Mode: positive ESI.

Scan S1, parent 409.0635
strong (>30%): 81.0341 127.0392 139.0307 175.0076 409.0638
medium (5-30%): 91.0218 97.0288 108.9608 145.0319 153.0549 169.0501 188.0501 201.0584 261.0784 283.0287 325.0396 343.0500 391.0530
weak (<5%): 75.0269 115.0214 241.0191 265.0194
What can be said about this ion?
C14H11F2N8O3S+ fits the precursor and fragments; [M+H]+ of C14H10F2N8O3S. Structure not assigned. It comes off at 5.2 min.
Peaks: 75.0269: C3H7S+; 91.0218: C3H7OS+; 115.0214: C5H7OS+; 201.0584: C7H7F2N4O+; 261.0784: C12H10FN4O2+; 265.0194: C10H6FN4O2S+; 343.0500: C13H5F2N8O2+; 391.0530: C14H9F2N8O2S+; 409.0638: C14H11F2N8O3S+ (precursor)

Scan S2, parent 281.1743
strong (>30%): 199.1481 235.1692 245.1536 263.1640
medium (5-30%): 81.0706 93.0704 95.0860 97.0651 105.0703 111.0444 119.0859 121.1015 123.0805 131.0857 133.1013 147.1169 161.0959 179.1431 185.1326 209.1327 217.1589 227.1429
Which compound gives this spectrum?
The ion is C16H25O4+. It comes off at 8.1 min.
Peaks: 81.0706: C6H9+; 93.0704: C7H9+; 95.0860: C7H11+; 97.0651: C6H9O+; 105.0703: C8H9+; 111.0444: C6H7O2+; 119.0859: C9H11+; 121.1015: C9H13+; 123.0805: C8H11O+; 131.0857: C10H11+; 133.1013: C10H13+; 147.1169: C11H15+; 161.0959: C11H13O+; 179.1431: C12H19O+; 185.1326: C14H17+; 199.1481: C15H19+; 209.1327: C16H17+; 217.1589: C15H21O+; 227.1429: C16H19O+; 235.1692: C15H23O2+; 245.1536: C16H21O2+; 263.1640: C16H23O3+
Ranked candidates for C16H24O4 [M+H]+: CC1CCCC=CC2CC(O)CC2C(O)C=CC(=O)O1 20%; cyclohexadecane-1,2,9,10-tetrone, O=C1CCCCCCC(=O)C(=O)CCCCCCC1=O 4%; something else 76%

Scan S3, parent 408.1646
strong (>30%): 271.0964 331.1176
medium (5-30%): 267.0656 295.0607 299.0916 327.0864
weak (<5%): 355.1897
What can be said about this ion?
C20H26NO8+; most likely C20H22O8 as [M+NH4]+. No structure assigned. It comes off at 7.8 min.
Peaks: 271.0964: C16H15O4+; 295.0607: C17H11O5+; 299.0916: C17H15O5+; 327.0864: C18H15O6+; 331.1176: C18H19O6+

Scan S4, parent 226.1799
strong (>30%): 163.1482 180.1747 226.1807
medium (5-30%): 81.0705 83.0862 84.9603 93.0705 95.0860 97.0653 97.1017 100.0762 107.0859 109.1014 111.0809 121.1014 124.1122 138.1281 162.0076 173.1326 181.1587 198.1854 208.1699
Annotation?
The ion is C13H24NO2+. It comes off at 7.3 min.
Peaks: 81.0705: C6H9+; 83.0862: C6H11+; 93.0705: C7H9+; 95.0860: C7H11+; 97.0653: C6H9O+; 97.1017: C7H13+; 100.0762: C5H10NO+; 107.0859: C8H11+; 109.1014: C8H13+; 111.0809: C7H11O+; 121.1014: C9H13+; 124.1122: C8H14N+; 138.1281: C9H16N+; 163.1482: C12H19+; 173.1326: C13H17+; 180.1747: C12H22N+; 181.1587: C12H21O+; 198.1854: C12H24NO+; 208.1699: C13H22NO+; 226.1807: C13H24NO2+ (precursor)
Ranked candidates: 13-amino-13-oxotridecanoic acid, NC(=O)CCCCCCCCCCCC(=O)O as [M+H-H2O]+ (in silico) 9%; azacyclotetradecane-2,14-dione, O=C1CCCCCCCCCCCC(=O)N1 as [M+H]+ 3%; 12-(methylamino)-12-oxododecanoic acid, CNC(=O)CCCCCCCCCCC(=O)O as [M+H-H2O]+ 3%; something else 85%

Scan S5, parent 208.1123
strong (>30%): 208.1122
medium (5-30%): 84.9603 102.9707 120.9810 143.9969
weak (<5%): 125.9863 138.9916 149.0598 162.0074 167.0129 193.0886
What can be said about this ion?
No annotation. It comes off at 5.9 min.

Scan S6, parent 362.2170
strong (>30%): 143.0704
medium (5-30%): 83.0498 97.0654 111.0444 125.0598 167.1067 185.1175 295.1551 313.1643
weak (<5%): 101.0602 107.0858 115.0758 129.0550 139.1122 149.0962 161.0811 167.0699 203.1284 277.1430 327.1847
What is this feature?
C17H32NO7+; most likely C17H28O7 as [M+NH4]+. No structure assigned. It comes off at 8.1 min.
Peaks: 83.0498: C5H7O+; 97.0654: C6H9O+; 111.0444: C6H7O2+; 115.0758: C6H11O2+; 125.0598: C7H9O2+; 143.0704: C7H11O3+; 161.0811: C7H13O4+; 167.1067: C10H15O2+; 185.1175: C10H17O3+; 277.1430: C16H21O4+; 295.1551: C16H23O5+; 313.1643: C16H25O6+
Ranked candidates for C17H28O7 [M+NH4]+: O=C(O)CCCCCCCCC(=O)OC(=O)CCCCCC(=O)O (in silico) 21%; something else 79%

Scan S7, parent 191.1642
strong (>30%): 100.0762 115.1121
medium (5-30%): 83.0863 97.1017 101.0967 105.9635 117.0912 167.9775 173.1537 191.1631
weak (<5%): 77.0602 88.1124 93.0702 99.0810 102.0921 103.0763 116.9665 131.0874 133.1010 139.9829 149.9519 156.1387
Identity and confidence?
C10H23O3+; most likely C10H22O3 as [M+H]+. No structure assigned. Class: Organooxygen compounds. It comes off at 6.8 min.
Peaks: 83.0863: C6H11+; 97.1017: C7H13+; 101.0967: C6H13O+; 115.1121: C7H15O+; 117.0912: C6H13O2+; 173.1537: C10H21O2+; 191.1631: C10H23O3+ (precursor)
Ranked candidates for C10H22O3 [M+H]+: 1-(1-butoxypropan-2-yloxy)propan-2-ol, CCCCOCC(C)OCC(C)O 21%; something else 79%

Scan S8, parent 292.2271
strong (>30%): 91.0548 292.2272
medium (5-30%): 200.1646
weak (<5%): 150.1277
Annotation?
C18H30NO2+; most likely C18H29NO2 as [M+H]+. No structure assigned. It comes off at 5.6 min.
Peaks: 91.0548: C7H7+; 150.1277: C10H16N+; 200.1646: C11H22NO2+; 292.2272: C18H30NO2+ (precursor)

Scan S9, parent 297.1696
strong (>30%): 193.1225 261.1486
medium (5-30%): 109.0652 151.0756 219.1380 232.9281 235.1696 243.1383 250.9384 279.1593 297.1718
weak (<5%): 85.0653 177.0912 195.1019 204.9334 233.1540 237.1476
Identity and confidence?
The ion is C16H25O5+. It comes off at 8.2 min.
Peaks: 109.0652: C7H9O+; 151.0756: C9H11O2+; 193.1225: C12H17O2+; 219.1380: C14H19O2+; 235.1696: C15H23O2+; 243.1383: C16H19O2+; 261.1486: C16H21O3+; 279.1593: C16H23O4+; 297.1718: C16H25O5+ (precursor)

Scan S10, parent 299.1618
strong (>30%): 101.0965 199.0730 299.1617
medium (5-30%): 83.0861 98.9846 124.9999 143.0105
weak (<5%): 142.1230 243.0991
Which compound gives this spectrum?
Level 3: C12H27O6P | [M+H]+ | Bis(2-butoxyethyl) hydrogen phosphate or isomer | C(COP(=O)(O)OCCOCCCC)OCCCC. It comes off at 6.1 min.
Peaks: 83.0861: C6H11+; 98.9846: H4O4P+; 101.0965: C6H13O+; 143.0105: C2H8O5P+; 199.0730: C6H16O5P+; 243.0991: C8H20O6P+; 299.1617: C12H28O6P+ (precursor)

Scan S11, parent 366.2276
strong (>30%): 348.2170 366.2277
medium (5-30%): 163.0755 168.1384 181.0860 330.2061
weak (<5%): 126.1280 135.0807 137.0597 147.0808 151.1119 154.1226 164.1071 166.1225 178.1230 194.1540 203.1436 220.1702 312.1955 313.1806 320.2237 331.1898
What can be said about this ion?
The ion is C20H32NO5+. It comes off at 6.9 min.
Peaks: 126.1280: C8H16N+; 137.0597: C8H9O2+; 151.1119: C10H15O+; 154.1226: C9H16NO+; 163.0755: C10H11O2+; 168.1384: C10H18NO+; 181.0860: C10H13O3+; 194.1540: C12H20NO+; 220.1702: C14H22NO+; 312.1955: C20H26NO2+; 330.2061: C20H28NO3+; 331.1898: C20H27O4+; 348.2170: C20H30NO4+; 366.2277: C20H32NO5+ (precursor)

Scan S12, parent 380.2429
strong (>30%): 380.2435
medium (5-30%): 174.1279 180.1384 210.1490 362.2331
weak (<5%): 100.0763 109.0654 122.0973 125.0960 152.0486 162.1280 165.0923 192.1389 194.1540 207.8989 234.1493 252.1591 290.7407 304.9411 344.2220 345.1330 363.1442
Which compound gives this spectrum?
The ion is C21H34NO5+. It comes off at 5.2 min.
Peaks: 100.0763: C5H10NO+; 109.0654: C7H9O+; 122.0973: C8H12N+; 125.0960: C8H13O+; 162.1280: C11H16N+; 174.1279: C12H16N+; 180.1384: C11H18NO+; 192.1389: C12H18NO+; 194.1540: C12H20NO+; 210.1490: C12H20NO2+; 234.1493: C14H20NO2+; 252.1591: C14H22NO3+; 344.2220: C21H30NO3+; 362.2331: C21H32NO4+; 380.2435: C21H34NO5+ (precursor)

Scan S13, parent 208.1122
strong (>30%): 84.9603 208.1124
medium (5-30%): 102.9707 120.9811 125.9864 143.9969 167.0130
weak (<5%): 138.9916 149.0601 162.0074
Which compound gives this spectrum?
No confident match or formula. It comes off at 6.3 min.

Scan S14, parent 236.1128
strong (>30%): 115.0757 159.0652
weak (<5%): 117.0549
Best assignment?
The ion is C9H18NO6+. It comes off at 5.7 min.
Peaks: 115.0757: C6H11O2+; 159.0652: C7H11O4+

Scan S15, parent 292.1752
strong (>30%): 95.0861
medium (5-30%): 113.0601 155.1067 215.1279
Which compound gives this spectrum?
The ion is C13H26NO6+. Class: Carboxylic acids and derivatives. It comes off at 7.9 min.
Peaks: 95.0861: C7H11+; 113.0601: C6H9O2+; 155.1067: C9H15O2+; 215.1279: C11H19O4+

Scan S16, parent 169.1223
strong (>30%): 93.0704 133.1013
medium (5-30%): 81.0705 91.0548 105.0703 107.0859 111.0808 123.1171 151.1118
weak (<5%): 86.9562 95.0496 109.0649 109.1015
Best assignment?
C10H17O2+; most likely C10H16O2 as [M+H]+. No structure assigned. It comes off at 6.2 min.
Peaks: 81.0705: C6H9+; 91.0548: C7H7+; 93.0704: C7H9+; 105.0703: C8H9+; 107.0859: C8H11+; 109.1015: C8H13+; 111.0808: C7H11O+; 123.1171: C9H15+; 133.1013: C10H13+; 151.1118: C10H15O+

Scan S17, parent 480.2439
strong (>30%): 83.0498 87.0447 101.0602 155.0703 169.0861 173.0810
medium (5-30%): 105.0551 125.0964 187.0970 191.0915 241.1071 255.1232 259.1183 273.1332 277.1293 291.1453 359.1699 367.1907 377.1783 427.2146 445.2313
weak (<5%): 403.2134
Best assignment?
C21H38NO11+; most likely C21H34O11 as [M+NH4]+. No structure assigned. Class: Carboxylic acids and derivatives. It comes off at 7.8 min.
Peaks: 83.0498: C5H7O+; 87.0447: C4H7O2+; 101.0602: C5H9O2+; 105.0551: C4H9O3+; 125.0964: C8H13O+; 155.0703: C8H11O3+; 169.0861: C9H13O3+; 173.0810: C8H13O4+; 187.0970: C9H15O4+; 191.0915: C8H15O5+; 241.1071: C12H17O5+; 255.1232: C13H19O5+; 259.1183: C12H19O6+; 273.1332: C13H21O6+; 277.1293: C12H21O7+; 359.1699: C17H27O8+

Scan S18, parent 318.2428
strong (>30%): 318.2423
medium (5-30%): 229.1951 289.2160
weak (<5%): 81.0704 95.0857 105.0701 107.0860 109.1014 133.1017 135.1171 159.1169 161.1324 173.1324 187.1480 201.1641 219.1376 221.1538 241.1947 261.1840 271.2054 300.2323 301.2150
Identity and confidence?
C20H32NO2+; most likely C20H31NO2 as [M+H]+. No structure assigned. It comes off at 5.4 min.
Peaks: 81.0704: C6H9+; 95.0857: C7H11+; 105.0701: C8H9+; 107.0860: C8H11+; 109.1014: C8H13+; 133.1017: C10H13+; 135.1171: C10H15+; 159.1169: C12H15+; 161.1324: C12H17+; 173.1324: C13H17+; 187.1480: C14H19+; 201.1641: C15H21+; 219.1376: C14H19O2+; 221.1538: C14H21O2+; 229.1951: C17H25+; 241.1947: C18H25+; 271.2054: C19H27O+; 289.2160: C19H29O2+; 300.2323: C20H30NO+; 318.2423: C20H32NO2+ (precursor)

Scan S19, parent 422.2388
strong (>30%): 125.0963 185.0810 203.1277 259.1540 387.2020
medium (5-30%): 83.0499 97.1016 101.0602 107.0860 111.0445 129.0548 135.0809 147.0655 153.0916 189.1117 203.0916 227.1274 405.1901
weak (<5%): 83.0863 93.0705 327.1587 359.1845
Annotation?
C19H36NO9+; most likely C19H32O9 as [M+NH4]+. No structure assigned. It comes off at 8.0 min.
Peaks: 83.0499: C5H7O+; 83.0863: C6H11+; 93.0705: C7H9+; 97.1016: C7H13+; 101.0602: C5H9O2+; 107.0860: C8H11+; 111.0445: C6H7O2+; 125.0963: C8H13O+; 129.0548: C6H9O3+; 135.0809: C9H11O+; 147.0655: C6H11O4+; 153.0916: C9H13O2+; 185.0810: C9H13O4+; 189.1117: C9H17O4+; 203.0916: C9H15O5+; 203.1277: C10H19O4+; 227.1274: C12H19O4+; 259.1540: C13H23O5+; 387.2020: C19H31O8+

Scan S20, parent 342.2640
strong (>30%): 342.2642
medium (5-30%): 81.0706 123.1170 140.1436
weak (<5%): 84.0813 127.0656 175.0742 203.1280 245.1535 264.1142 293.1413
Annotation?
The ion is C19H36NO4+. Class: Fatty Acyls. It comes off at 6.3 min.
Peaks: 81.0706: C6H9+; 84.0813: C5H10N+; 123.1170: C9H15+; 140.1436: C9H18N+; 203.1280: C10H19O4+; 342.2642: C19H36NO4+ (precursor)

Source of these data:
Source given for the study: environmental samples
Acquired on: Q Exactive
Study design: Marine dissolved organic matter from surface seawater at a pier was analysed by two-dimensional LC-MS/MS. Fractions from the first-dimension separation and pooled samples were measured, with blanks for background.
Material: seawater dissolved organic matter
Setting: surface seawater, pier
Method: acidic mobile phase
Data set: 2D-DOM I
